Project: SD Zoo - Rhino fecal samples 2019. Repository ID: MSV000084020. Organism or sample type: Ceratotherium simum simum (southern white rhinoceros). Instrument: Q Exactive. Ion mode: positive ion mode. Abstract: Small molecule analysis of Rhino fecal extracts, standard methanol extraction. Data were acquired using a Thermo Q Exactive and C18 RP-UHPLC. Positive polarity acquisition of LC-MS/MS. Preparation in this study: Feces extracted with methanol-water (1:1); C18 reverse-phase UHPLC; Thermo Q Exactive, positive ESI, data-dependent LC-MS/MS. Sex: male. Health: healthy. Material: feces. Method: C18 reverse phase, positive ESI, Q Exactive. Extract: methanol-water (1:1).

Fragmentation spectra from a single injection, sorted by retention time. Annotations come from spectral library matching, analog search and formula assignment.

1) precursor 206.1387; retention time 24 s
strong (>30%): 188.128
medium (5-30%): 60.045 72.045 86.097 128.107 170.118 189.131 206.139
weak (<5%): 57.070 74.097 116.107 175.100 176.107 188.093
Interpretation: Likely formula C9H19NO4 ([M+H]+, ion C9H20NO4+). (p = 0.97).
Ranked candidates for C9H19NO4 [M+H]+: 1-butylpiperidine-2,3,4,5-tetrol, CCCCN1CC(O)C(O)C(O)C1O 14%; none of these 86%
Fragment ions: m/z 206.139 precursor; m/z 188.128 C9H18NO3+ loss of H2O; m/z 170.118 C9H16NO2+ loss of 2 H2O; m/z 128.107 C7H14NO+ loss of C2H6O3; m/z 116.107 C6H14NO+ loss of C3H6O3; m/z 86.097 C5H12N+; m/z 74.097 C4H12N+; m/z 72.045 C3H6NO+; m/z 60.045 C2H6NO+; m/z 57.070 C4H9+

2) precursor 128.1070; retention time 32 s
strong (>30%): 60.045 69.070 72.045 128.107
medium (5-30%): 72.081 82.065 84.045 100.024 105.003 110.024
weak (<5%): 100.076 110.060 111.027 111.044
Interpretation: Ion formula C7H14NO+; adduct and structure open. (p = 1.00).
Fragment ions: m/z 128.107 precursor; m/z 100.076 C5H10NO+ loss of C2H4; m/z 84.045 C4H6NO+ loss of C3H8; m/z 82.065 C5H8N+ loss of C2H6O; m/z 72.081 C4H10N+ loss of C3H4O; m/z 72.045 C3H6NO+ loss of C4H8; m/z 69.070 C5H9+ loss of C2H5NO; m/z 60.045 C2H6NO+ loss of C5H8

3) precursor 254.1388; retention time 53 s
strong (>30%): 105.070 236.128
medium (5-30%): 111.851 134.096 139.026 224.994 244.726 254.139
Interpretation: Likely formula C13H19NO4 ([M+H]+, ion C13H20NO4+). Likely class: Benzene and substituted derivatives. (p = 0.97).
Fragment ions: m/z 254.139 precursor; m/z 236.128 C13H18NO3+ loss of H2O; m/z 134.096 C9H12N+; m/z 105.070 C8H9+

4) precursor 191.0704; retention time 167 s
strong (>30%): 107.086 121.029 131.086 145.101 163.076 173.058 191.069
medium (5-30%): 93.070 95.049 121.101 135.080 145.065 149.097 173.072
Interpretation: Ion formula C11H11O3+; adduct and structure open. (p = 1.00).
Fragment ions: m/z 191.069 precursor; m/z 163.076 C10H11O2+ loss of CO; m/z 145.065 C10H9O+ loss of CH2O2; m/z 135.080 C9H11O+ loss of C2O2; m/z 121.029 C7H5O2+ loss of C4H6O; m/z 107.086 C8H11+ loss of C3O3; m/z 95.049 C6H7O+ loss of C5H4O2; m/z 93.070 C7H9+ loss of C4H2O3

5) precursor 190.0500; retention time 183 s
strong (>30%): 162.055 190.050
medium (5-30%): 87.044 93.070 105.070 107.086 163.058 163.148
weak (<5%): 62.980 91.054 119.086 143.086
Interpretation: Likely formula C10H7NO3 ([M+H]+, ion C10H8NO3+). Likely class: Quinolines and derivatives. (p = 0.93).
Ranked candidates for C10H7NO3 [M+H]+: Kynurenic acid, O=C(O)c1cc(=O)c2ccccc2[nH]1 50%; 8-hydroxy-2-quinolinecarboxylic acid, O=C(O)c1ccc2cccc(O)c2n1 7%; none of these 43%
Fragment ions: m/z 190.050 precursor; m/z 162.055 C9H8NO2+ loss of CO; m/z 91.054 C7H7+ loss of C3HNO3

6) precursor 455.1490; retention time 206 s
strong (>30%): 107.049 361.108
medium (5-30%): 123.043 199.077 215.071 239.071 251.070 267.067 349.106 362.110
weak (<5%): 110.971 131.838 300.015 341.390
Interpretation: Likely formula C28H22O6 ([M+H]+, ion C28H23O6+). (p = 0.99).
Ranked candidates for C28H22O6 [M+H]+: Ampelopsin F, Oc1ccc(C2c3c(O)cc(O)cc3C3c4c(O)cc(O)cc4C2C3c2ccc(O)cc2)cc1 36%; Oc1ccc(CC2=C(c3cc(O)cc(O)c3)C(c3ccc(O)cc3)c3c(O)cc(O)cc32)cc1 19%; Pallidol, Oc1ccc(C2c3c(O)cc(O)cc3C3C(c4ccc(O)cc4)c4c(O)cc(O)cc4C23)cc1 17%; Ampelopsin D, Oc1ccc(C=C2c3cc(O)cc(O)c3C(c3cc(O)cc(O)c3)C2c2ccc(O)cc2)cc1 5%; Oc1ccc(C2c3cc(O)cc(O)c3C3C(c4ccc(O)cc4)c4cc(O)cc(O)c4C23)cc1 3%; none of these 20%
Fragment ions: m/z 361.108 C22H17O5+ loss of C6H6O; m/z 251.070 C16H11O3+; m/z 239.071 C15H11O3+; m/z 215.071 C13H11O3+; m/z 123.043 C7H7O2+; m/z 107.049 C7H7O+

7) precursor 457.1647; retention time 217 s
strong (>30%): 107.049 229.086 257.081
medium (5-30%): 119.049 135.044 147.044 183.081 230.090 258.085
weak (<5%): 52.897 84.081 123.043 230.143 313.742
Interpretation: Ion formula C28H25O6+; adduct and structure open. (p = 0.98).
Fragment ions: m/z 257.081 C15H13O4+; m/z 229.086 C14H13O3+; m/z 183.081 C13H11O+; m/z 147.044 C9H7O2+; m/z 135.044 C8H7O2+; m/z 119.049 C8H7O+; m/z 107.049 C7H7O+

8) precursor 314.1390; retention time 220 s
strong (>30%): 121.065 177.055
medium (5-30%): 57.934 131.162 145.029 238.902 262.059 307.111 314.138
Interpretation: Ion formula C18H20NO4+; adduct and structure open. Likely class: Phenols. (p = 1.00).
Fragment ions: m/z 314.138 precursor; m/z 177.055 C10H9O3+; m/z 145.029 C9H5O2+; m/z 121.065 C8H9O+

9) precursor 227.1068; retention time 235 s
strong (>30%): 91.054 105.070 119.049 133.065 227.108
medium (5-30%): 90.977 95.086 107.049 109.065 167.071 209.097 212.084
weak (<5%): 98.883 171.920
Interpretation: Ion formula C15H15O2+; adduct and structure open. Likely class: Stilbenes. (p = 1.00).
Fragment ions: m/z 227.108 precursor; m/z 209.097 C15H13O+ loss of H2O; m/z 133.065 C9H9O+ loss of C6H6O; m/z 119.049 C8H7O+; m/z 109.065 C7H9O+; m/z 107.049 C7H7O+; m/z 105.070 C8H9+; m/z 95.086 C7H11+; m/z 91.054 C7H7+

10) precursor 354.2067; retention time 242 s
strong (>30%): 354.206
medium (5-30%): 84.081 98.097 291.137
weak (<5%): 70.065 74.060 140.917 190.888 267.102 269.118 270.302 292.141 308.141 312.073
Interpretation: Ion formula C22H28NO3+; adduct and structure open. (p = 0.96).
Fragment ions: m/z 354.206 precursor; m/z 308.141 C20H20O3+•; m/z 291.137 C20H19O2+ loss of C2H9NO; m/z 269.118 C17H17O3+ loss of C5H11N; m/z 267.102 C17H15O3+ loss of C5H13N; m/z 98.097 C6H12N+; m/z 84.081 C5H10N+; m/z 74.060 C3H8NO+; m/z 70.065 C4H8N+

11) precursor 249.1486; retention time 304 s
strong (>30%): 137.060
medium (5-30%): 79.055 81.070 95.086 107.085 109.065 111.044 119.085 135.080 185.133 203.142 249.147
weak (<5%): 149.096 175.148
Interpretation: Ion formula C15H21O3+; adduct and structure open. (p = 1.00).
Fragment ions: m/z 249.147 precursor; m/z 203.142 C14H19O+ loss of CH2O2; m/z 185.133 C14H17+ loss of CH2O2 + H2O; m/z 137.060 C8H9O2+; m/z 135.080 C9H11O+; m/z 119.085 C9H11+; m/z 111.044 C6H7O2+; m/z 109.065 C7H9O+; m/z 107.085 C8H11+; m/z 95.086 C7H11+; m/z 81.070 C6H9+; m/z 79.055 C6H7+

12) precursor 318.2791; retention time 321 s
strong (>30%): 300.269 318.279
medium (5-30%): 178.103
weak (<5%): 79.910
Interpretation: Ion formula C21H36NO+; adduct and structure open. (p = 0.99).
Fragment ions: m/z 318.279 precursor; m/z 300.269 C21H34N+ loss of H2O

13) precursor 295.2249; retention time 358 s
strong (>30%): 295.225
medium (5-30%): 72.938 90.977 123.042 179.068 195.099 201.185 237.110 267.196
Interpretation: Not annotated.

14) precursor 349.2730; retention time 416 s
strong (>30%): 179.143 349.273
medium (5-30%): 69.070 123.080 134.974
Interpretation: Ion formula C22H37O3+; adduct and structure open. (p = 0.95).
Fragment ions: m/z 349.273 precursor; m/z 179.143 C12H19O+; m/z 123.080 C8H11O+; m/z 69.070 C5H9+

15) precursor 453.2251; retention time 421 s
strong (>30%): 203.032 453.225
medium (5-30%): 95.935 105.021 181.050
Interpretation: Ion formula C25H34NaO6+; adduct and structure open. (p = 0.97).
Fragment ions: m/z 453.225 precursor; m/z 203.032 C9H8NaO4+; m/z 181.050 C9H9O4+

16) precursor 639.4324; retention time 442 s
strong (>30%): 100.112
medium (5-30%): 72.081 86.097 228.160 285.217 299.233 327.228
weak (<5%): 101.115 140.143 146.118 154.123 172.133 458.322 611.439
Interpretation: Likely formula C33H58N4O8 ([M+H]+, ion C33H59N4O8+). Likely class: Peptidomimetics. (p = 0.98).
Ranked candidates for C33H58N4O8 [M+H]+: Sporidesmolide-I, CC(C)CC1N=C(O)C(C(C)C)N=C(O)C(C(C)C)OC(=O)C(CC(C)C)N(C)C(=O)C(C(C)C)N=C(O)C(C(C)C)OC1=O 30%; CC(C)CC1NC(=O)C(C(C)C)NC(=O)CC(C)COC(=O)C(CC(C)C)N(C)C(=O)C(C(C)C)NC(=O)C(C(C)C)OC1=O 15%; none of these 55%
Fragment ions: m/z 458.322 C23H44N3O6+; m/z 327.228 C17H31N2O4+; m/z 299.233 C16H31N2O3+; m/z 285.217 C15H29N2O3+; m/z 228.160 C12H22NO3+; m/z 146.118 C7H16NO2+; m/z 100.112 C6H14N+; m/z 86.097 C5H12N+; m/z 72.081 C4H10N+

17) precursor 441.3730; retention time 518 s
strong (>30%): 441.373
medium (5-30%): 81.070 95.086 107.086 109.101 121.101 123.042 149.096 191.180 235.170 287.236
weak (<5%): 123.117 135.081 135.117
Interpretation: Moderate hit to 11-oxo-alpha-amyrin, C12(C)CCC(O)C(C)(C)C1CCC1(C)C2C(=O)C=C2C3C(C)C(C)CCC3(C)CCC21C; C30H48O2 as [M+H]+. The formula is firmer than the structure. Compound class: Lipids and lipid-like molecules > Prenol lipids.
Fragment ions: m/z 441.373 precursor; m/z 287.236 C20H31O+; m/z 235.170 C15H23O2+; m/z 191.180 C14H23+; m/z 149.096 C10H13O+; m/z 135.117 C10H15+; m/z 135.081 C9H11O+; m/z 123.117 C9H15+; m/z 121.101 C9H13+; m/z 109.101 C8H13+; m/z 107.086 C8H11+; m/z 95.086 C7H11+; m/z 81.070 C6H9+
